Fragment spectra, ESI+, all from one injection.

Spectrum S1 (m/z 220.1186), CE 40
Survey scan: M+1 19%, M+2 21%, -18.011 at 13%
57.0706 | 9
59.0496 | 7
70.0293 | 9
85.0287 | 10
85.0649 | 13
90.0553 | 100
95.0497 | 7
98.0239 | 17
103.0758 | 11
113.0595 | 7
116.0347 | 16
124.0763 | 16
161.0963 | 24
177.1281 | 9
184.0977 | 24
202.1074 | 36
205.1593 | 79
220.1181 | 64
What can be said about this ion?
Likely formula C9H17NO5 ([M+H]+, ion C9H18NO5+). (p = 0.95). Observed at 340 s.
Ranked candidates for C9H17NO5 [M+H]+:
41% pantothenic acid, CC(C)(CO)C(O)C(=O)NCCC(=O)O
59% something else
Fragment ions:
220.1181 C9H18NO5+ (precursor)
202.1074 C9H16NO4+ loss of H2O
184.0977 C9H14NO3+ loss of 2 H2O
124.0763 C7H10NO+ loss of C2H8O4
116.0347 C4H6NO3+ loss of C5H12O2
113.0595 C6H9O2+ loss of C3H9NO3
103.0758 C5H11O2+ loss of C4H7NO3
98.0239 C4H4NO2+ loss of C5H14O3
95.0497 C6H7O+ loss of C3H11NO4
90.0553 C3H8NO2+ loss of C6H10O3
85.0649 C5H9O+ loss of C4H9NO4
85.0287 C4H5O2+ loss of C5H13NO3
70.0293 C3H4NO+ loss of C6H14O4
59.0496 C3H7O+ loss of C6H11NO4
57.0706 C4H9+ loss of C5H9NO5

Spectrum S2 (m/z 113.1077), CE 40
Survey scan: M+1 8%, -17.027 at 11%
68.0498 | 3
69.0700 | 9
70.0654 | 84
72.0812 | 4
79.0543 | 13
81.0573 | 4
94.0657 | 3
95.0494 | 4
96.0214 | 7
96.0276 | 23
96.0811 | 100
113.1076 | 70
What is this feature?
Ion formula C6H13N2+; adduct and structure open. (p = 1.00). Observed at 340 s.
Fragment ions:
113.1076 C6H13N2+ (precursor)
96.0811 C6H10N+ loss of NH3
72.0812 C4H10N+ loss of C2H3N
70.0654 C4H8N+ loss of C2H5N
69.0700 C5H9+ loss of CH4N2

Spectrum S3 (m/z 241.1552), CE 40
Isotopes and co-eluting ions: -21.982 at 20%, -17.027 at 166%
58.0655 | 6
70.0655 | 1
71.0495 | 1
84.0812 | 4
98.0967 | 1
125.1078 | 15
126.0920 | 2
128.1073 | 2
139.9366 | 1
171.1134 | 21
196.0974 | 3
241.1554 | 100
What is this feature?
Tentative composition C12H21N2O3+. (p = 0.78). Observed at 340 s.
Fragment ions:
241.1554 C12H21N2O3+ (precursor)
196.0974 C10H14NO3+ loss of C2H7N
171.1134 C8H15N2O2+ loss of C4H6O
128.1073 C7H14NO+ loss of C5H7NO2
126.0920 C7H12NO+ loss of C5H9NO2
125.1078 C7H13N2+ loss of C5H8O3
84.0812 C5H10N+ loss of C7H11NO3
70.0655 C4H8N+ loss of C8H13NO3
58.0655 C3H8N+ loss of C9H13NO3

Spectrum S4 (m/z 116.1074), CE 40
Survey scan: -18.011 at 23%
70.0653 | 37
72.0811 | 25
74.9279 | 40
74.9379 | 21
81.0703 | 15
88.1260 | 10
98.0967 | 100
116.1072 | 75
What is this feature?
Ion formula C6H14NO+; adduct and structure open. (p = 1.00). Observed at 340 s.
Fragment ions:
116.1072 C6H14NO+ (precursor)
98.0967 C6H12N+ loss of H2O
81.0703 C6H9+ loss of H2O + NH3
72.0811 C4H10N+ loss of C2H4O
70.0653 C4H8N+ loss of C2H6O

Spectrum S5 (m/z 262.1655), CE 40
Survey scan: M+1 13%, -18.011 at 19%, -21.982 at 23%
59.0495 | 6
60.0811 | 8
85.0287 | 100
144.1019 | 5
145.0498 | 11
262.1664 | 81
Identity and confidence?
acylcarnitine; CAR 5:0;O; C12H23NO5; [M+H]+. Observed at 341 s.
Fragment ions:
262.1664 C12H24NO5+ (precursor)
145.0498 C6H9O4+ loss of C6H15NO
144.1019 C7H14NO2+ loss of C5H10O3
85.0287 C4H5O2+ loss of C8H19NO3
60.0811 C3H10N+
59.0495 C3H7O+

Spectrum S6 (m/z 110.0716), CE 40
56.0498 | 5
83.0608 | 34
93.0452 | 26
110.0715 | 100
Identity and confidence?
Ion formula C5H8N3+; adduct and structure open. Possibly formed in the source. (p = 1.00). Observed at 341 s.
Fragment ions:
110.0715 C5H8N3+ (precursor)
93.0452 C5H5N2+ loss of NH3
83.0608 C4H7N2+ loss of HCN
56.0498 C3H6N+ loss of C2H2N2

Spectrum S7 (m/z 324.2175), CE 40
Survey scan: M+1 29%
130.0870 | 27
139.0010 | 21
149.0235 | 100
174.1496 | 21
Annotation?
Ion formula C18H30NO4+; adduct and structure open. (p = 0.95). Observed at 341 s.
Fragment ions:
174.1496 C9H20NO2+ loss of C9H10O2
149.0235 C8H5O3+ loss of C10H25NO

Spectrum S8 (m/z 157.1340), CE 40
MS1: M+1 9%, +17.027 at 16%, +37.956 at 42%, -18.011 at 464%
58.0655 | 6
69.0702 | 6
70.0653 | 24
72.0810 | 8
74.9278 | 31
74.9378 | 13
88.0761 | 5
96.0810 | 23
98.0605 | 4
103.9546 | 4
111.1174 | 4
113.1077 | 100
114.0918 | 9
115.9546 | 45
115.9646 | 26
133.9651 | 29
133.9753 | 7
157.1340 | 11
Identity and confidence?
Ion formula C8H17N2O+; adduct and structure open. (p = 0.95). Observed at 342 s.
Fragment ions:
157.1340 C8H17N2O+ (precursor)
114.0918 C6H12NO+ loss of C2H5N
113.1077 C6H13N2+ loss of C2H4O
96.0810 C6H10N+ loss of C2H7NO
88.0761 C4H10NO+ loss of C4H7N
72.0810 C4H10N+ loss of C4H7NO
70.0653 C4H8N+ loss of C4H9NO
69.0702 C5H9+ loss of C3H8N2O
58.0655 C3H8N+ loss of C5H9NO

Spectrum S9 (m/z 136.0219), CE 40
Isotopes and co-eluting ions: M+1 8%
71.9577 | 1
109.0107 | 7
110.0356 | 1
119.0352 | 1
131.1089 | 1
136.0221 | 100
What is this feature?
Ion formula C7H6NS+; adduct and structure open. (p = 0.92). Observed at 343 s.
Fragment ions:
136.0221 C7H6NS+ (precursor)
109.0107 C6H5S+ loss of HCN

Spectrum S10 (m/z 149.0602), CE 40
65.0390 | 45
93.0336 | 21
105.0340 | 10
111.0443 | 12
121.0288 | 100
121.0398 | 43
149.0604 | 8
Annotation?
Ion formula C9H9O2+; adduct and structure open. (p = 1.00). Observed at 343 s.
Ranked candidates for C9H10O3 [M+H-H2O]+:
20% Ethyl salicylate, CCOC(=O)c1ccccc1O
3% 2-Ethoxybenzoic acid, CCOc1ccccc1C(=O)O
77% something else
Fragment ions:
149.0604 C9H9O2+ (precursor)
121.0288 C7H5O2+ loss of C2H4
111.0443 C6H7O2+ loss of C3H2
105.0340 C7H5O+ loss of C2H4O
93.0336 C6H5O+ loss of C3H4O
65.0390 C5H5+ loss of C4H4O2

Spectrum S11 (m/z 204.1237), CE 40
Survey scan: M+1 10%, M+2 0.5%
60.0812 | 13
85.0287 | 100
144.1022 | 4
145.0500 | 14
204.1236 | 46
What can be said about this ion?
Ion formula C9H18NO4+; adduct and structure open. (p = 1.00). Observed at 343 s.
Fragment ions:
204.1236 C9H18NO4+ (precursor)
145.0500 C6H9O4+ loss of C3H9N
85.0287 C4H5O2+ loss of C5H13NO2
60.0812 C3H10N+ loss of C6H8O4

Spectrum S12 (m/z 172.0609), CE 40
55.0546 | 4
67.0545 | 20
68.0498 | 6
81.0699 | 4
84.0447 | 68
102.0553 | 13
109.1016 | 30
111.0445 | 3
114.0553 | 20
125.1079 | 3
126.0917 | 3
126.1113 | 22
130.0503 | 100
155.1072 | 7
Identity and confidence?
Ion formula C7H10NO4+; adduct and structure open. Possibly formed in the source. (p = 0.99). Observed at 343 s.
Fragment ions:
130.0503 C5H8NO3+ loss of C2H2O
114.0553 C5H8NO2+ loss of C2H2O2
102.0553 C4H8NO2+ loss of C3H2O2
84.0447 C4H6NO+ loss of C3H4O3
68.0498 C4H6N+ loss of C3H4O4
67.0545 C5H7+ loss of C2H3NO4

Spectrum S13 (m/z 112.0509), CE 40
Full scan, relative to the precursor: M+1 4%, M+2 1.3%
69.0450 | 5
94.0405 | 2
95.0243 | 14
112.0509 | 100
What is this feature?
Ion formula C4H6N3O+; adduct and structure open. Possibly formed in the source. (p = 1.00). Observed at 344 s.
Fragment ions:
112.0509 C4H6N3O+ (precursor)
95.0243 C4H3N2O+ loss of NH3
94.0405 C4H4N3+ loss of H2O
69.0450 C3H5N2+ loss of HNCO

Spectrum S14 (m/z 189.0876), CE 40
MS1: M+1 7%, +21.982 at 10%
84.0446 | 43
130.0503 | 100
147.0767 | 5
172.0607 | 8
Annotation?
[M+H]+ of Aceglutamide (C7H12N2O4); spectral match. CC(=O)NC(CCC(N)=O)C(=O)O. Observed at 344 s.
Fragment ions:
172.0607 C7H10NO4+ loss of NH3
147.0767 C5H11N2O3+ loss of C2H2O
130.0503 C5H8NO3+ loss of C2H5NO
84.0446 C4H6NO+ loss of C3H7NO3

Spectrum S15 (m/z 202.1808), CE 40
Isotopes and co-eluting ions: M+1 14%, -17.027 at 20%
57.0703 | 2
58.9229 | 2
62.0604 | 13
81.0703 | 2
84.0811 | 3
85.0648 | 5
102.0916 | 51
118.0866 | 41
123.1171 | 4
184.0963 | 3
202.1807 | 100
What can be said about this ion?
C11H23NO2, [M+H]+: 4-Hydroxy-1-(2-hydroxyethyl)-2,2,6,6-tetramethylpiperidine or an isomer (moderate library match). CC1(C)CC(O)CC(C)(C)N1CCO. Observed at 344 s.
Fragment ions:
202.1807 C11H24NO2+ (precursor)
123.1171 C9H15+ loss of C2H9NO2
102.0916 C5H12NO+ loss of C6H12O
85.0648 C5H9O+ loss of C6H15NO
84.0811 C5H10N+ loss of C6H14O2
81.0703 C6H9+ loss of C5H15NO2
62.0604 C2H8NO+ loss of C9H16O

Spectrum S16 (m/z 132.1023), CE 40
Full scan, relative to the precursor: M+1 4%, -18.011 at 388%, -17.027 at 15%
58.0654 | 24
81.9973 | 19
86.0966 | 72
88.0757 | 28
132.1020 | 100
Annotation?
Ion formula C6H14NO2+; adduct and structure open. Likely class: Carboxylic acids and derivatives. (p = 1.00). Observed at 345 s.
Ranked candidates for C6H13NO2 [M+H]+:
8% tert-leucine, CC(C)(C)C(N)C(=O)O
4% Isoleucine, CCC(C)C(N)C(=O)O
3% 1-[1-hydroxyethyl(methyl)amino]propan-2-one, CC(=O)CN(C)C(C)O
85% something else
Fragment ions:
132.1020 C6H14NO2+ (precursor)
88.0757 C4H10NO+ loss of C2H4O
86.0966 C5H12N+ loss of CH2O2
58.0654 C3H8N+ loss of C3H6O2

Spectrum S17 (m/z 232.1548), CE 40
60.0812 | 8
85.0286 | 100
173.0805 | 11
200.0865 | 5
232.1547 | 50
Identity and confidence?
Lipid CAR 4:0 (C11H22NO4, [M]+), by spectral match. Observed at 345 s.
Fragment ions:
232.1547 C11H22NO4+ (precursor)
173.0805 C8H13O4+ loss of C3H9N
85.0286 C4H5O2+ loss of C7H17NO2
60.0812 C3H10N+ loss of C8H12O4

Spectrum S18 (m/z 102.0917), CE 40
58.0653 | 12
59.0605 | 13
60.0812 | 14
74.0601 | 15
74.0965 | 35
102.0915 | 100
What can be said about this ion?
Ion formula C5H12NO+; adduct and structure open. (p = 1.00). Observed at 345 s.
Fragment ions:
102.0915 C5H12NO+ (precursor)
74.0965 C4H12N+ loss of CO
74.0601 C3H8NO+ loss of C2H4
60.0812 C3H10N+ loss of C2H2O
58.0653 C3H8N+ loss of C2H4O

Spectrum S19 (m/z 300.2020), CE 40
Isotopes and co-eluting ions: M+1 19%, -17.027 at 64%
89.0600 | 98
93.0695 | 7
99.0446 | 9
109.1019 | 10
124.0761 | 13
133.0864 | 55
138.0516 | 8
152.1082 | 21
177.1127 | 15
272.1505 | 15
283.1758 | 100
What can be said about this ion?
Ion formula C12H30NO7+; adduct and structure open. Likely class: Organooxygen compounds. (p = 0.99). Observed at 345 s.
Fragment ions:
283.1758 C12H27O7+ loss of NH3
152.1082 C9H14NO+ loss of C3H16O6
133.0864 C6H13O3+ loss of C6H17NO4
109.1019 C8H13+ loss of C4H17NO7
99.0446 C5H7O2+
93.0695 C7H9+
89.0600 C4H9O2+

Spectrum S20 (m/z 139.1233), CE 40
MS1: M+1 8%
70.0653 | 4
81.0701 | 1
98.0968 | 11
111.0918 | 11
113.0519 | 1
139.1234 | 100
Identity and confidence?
Ion formula C8H15N2+; adduct and structure open. (p = 1.00). Observed at 346 s.
Fragment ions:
139.1234 C8H15N2+ (precursor)
111.0918 C6H11N2+ loss of C2H4
98.0968 C6H12N+ loss of C2H3N
81.0701 C6H9+ loss of C2H6N2
70.0653 C4H8N+ loss of C4H7N

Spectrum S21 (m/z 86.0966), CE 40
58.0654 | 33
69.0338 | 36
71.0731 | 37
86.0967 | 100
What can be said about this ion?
Ion formula C5H12N+; adduct and structure open. (p = 0.99). Observed at 347 s.
Ranked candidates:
4% 1-ethyl-2-methylaziridine, CCN1CC1C as [M+H]+
4% n,n,n-trimethylethenaminium, C=C[N+](C)(C)C as [M]+
4% 1-ethyl-1-methylaziridin-1-ium, CC[N+]1(C)CC1 as [M]+
88% something else
Fragment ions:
86.0967 C5H12N+ (precursor)
58.0654 C3H8N+ loss of C2H4

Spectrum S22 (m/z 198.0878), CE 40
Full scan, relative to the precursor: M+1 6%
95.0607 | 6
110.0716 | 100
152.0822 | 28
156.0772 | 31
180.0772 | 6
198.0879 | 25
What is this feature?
Neutral formula C8H11N3O3 ([M+H]+); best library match N-Acetylhistidine, SMILES CC(=O)NC(Cc1cnc[nH]1)C(=O)O. Observed at 347 s.
Fragment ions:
198.0879 C8H12N3O3+ (precursor)
180.0772 C8H10N3O2+ loss of H2O
156.0772 C6H10N3O2+ loss of C2H2O
152.0822 C7H10N3O+ loss of CH2O2
110.0716 C5H8N3+ histidine immonium
95.0607 C5H7N2+ loss of C3H5NO3

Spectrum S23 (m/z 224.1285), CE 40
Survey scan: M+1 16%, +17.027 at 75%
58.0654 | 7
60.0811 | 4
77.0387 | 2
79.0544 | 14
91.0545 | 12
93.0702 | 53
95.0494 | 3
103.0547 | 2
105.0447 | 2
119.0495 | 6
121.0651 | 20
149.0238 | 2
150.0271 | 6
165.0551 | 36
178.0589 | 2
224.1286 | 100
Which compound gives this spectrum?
Ion formula C12H18NO3+; adduct and structure open. (p = 1.00). Observed at 347 s.
Ranked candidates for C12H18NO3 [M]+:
10% tyrosine betaine, C[N+](C)(C)C(Cc1ccc(O)cc1)C(=O)O
5% C[N+](C)(C)CC(OC(=O)O)c1ccccc1 (in silico)
85% something else
Fragment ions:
224.1286 C12H18NO3+ (precursor)
165.0551 C9H9O3+ loss of C3H9N
121.0651 C8H9O+ loss of C4H9NO2
119.0495 C8H7O+ loss of C4H11NO2
95.0494 C6H7O+ loss of C6H11NO2
93.0702 C7H9+ loss of C5H9NO3
91.0545 C7H7+ loss of C5H11NO3
79.0544 C6H7+ loss of C6H11NO3
77.0387 C6H5+ loss of C6H13NO3
60.0811 C3H10N+ loss of C9H8O3
58.0654 C3H8N+ loss of C9H10O3

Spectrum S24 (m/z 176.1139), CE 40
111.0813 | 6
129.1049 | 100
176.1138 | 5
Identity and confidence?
Unassigned. Observed at 348 s.

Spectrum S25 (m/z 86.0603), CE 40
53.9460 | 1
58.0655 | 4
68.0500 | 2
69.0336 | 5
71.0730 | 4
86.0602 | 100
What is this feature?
Likely formula C4H7NO ([M+H]+, ion C4H8NO+). (p = 0.95). Observed at 348 s.
Ranked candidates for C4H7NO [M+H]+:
15% 2-Pyrrolidinone, OC1=NCCC1
85% something else
Fragment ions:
86.0602 C4H8NO+ (precursor)
69.0336 C4H5O+ loss of NH3
68.0500 C4H6N+ loss of H2O
58.0655 C3H8N+ loss of CO

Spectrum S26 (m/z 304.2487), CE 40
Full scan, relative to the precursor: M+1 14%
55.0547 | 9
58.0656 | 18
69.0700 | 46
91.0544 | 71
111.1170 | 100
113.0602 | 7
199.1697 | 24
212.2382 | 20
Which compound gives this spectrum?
Ion formula C16H34NO4+; adduct and structure open. (p = 0.99). Observed at 349 s.
Fragment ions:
212.2382 C14H30N+ loss of C2H4O4
199.1697 C12H23O2+ loss of C4H11NO2
113.0602 C6H9O2+ loss of C10H25NO2
111.1170 C8H15+ loss of C8H19NO4
91.0544 C7H7+
69.0700 C5H9+
55.0547 C4H7+

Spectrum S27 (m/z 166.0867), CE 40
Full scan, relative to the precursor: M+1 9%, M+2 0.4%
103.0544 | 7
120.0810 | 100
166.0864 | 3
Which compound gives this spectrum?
Ion formula C9H12NO2+; adduct and structure open. Likely class: Carboxylic acids and derivatives. (p = 1.00). Observed at 349 s.
Fragment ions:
166.0864 C9H12NO2+ (precursor)
120.0810 C8H10N+ loss of CH2O2
103.0544 C8H7+ loss of CH5NO2

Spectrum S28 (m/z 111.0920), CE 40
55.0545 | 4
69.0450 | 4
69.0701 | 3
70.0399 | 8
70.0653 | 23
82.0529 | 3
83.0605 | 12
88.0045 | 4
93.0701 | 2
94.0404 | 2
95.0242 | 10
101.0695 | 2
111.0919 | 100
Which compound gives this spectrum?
Ion formula C6H11N2+; adduct and structure open. (p = 0.99). Observed at 349 s.
Fragment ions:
111.0919 C6H11N2+ (precursor)
83.0605 C4H7N2+ loss of C2H4
70.0653 C4H8N+ loss of C2H3N
69.0701 C5H9+ loss of CH2N2
69.0450 C3H5N2+ loss of C3H6
55.0545 C4H7+ loss of C2H4N2

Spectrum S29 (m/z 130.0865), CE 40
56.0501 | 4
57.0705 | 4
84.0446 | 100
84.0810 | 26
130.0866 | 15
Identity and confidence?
Likely formula C6H11NO2 ([M+H]+, ion C6H12NO2+). (p = 0.92). Observed at 350 s.
Ranked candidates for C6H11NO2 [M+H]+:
32% Pipecolic acid, O=C(O)C1CCCCN1
68% something else
Fragment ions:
130.0866 C6H12NO2+ (precursor)
84.0810 C5H10N+ loss of CH2O2
84.0446 C4H6NO+ loss of C2H6O

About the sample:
Acquired on: Thermo Q Exactive HF-X Orbitrap
Method: positive ion data-dependent MS/MS
Run type: pooled QC
This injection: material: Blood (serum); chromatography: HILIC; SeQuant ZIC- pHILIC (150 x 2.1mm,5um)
Data set: Aromatic Microbial Metabolite Hippuric Acid Potentiates Pro-Inflammatory Responses in Macrophages through TLR-MyD88 Signaling and Lipid Remodeling - Non-targeted metabolomics of C57BL/6 mice infected with Escherichia coli
Repository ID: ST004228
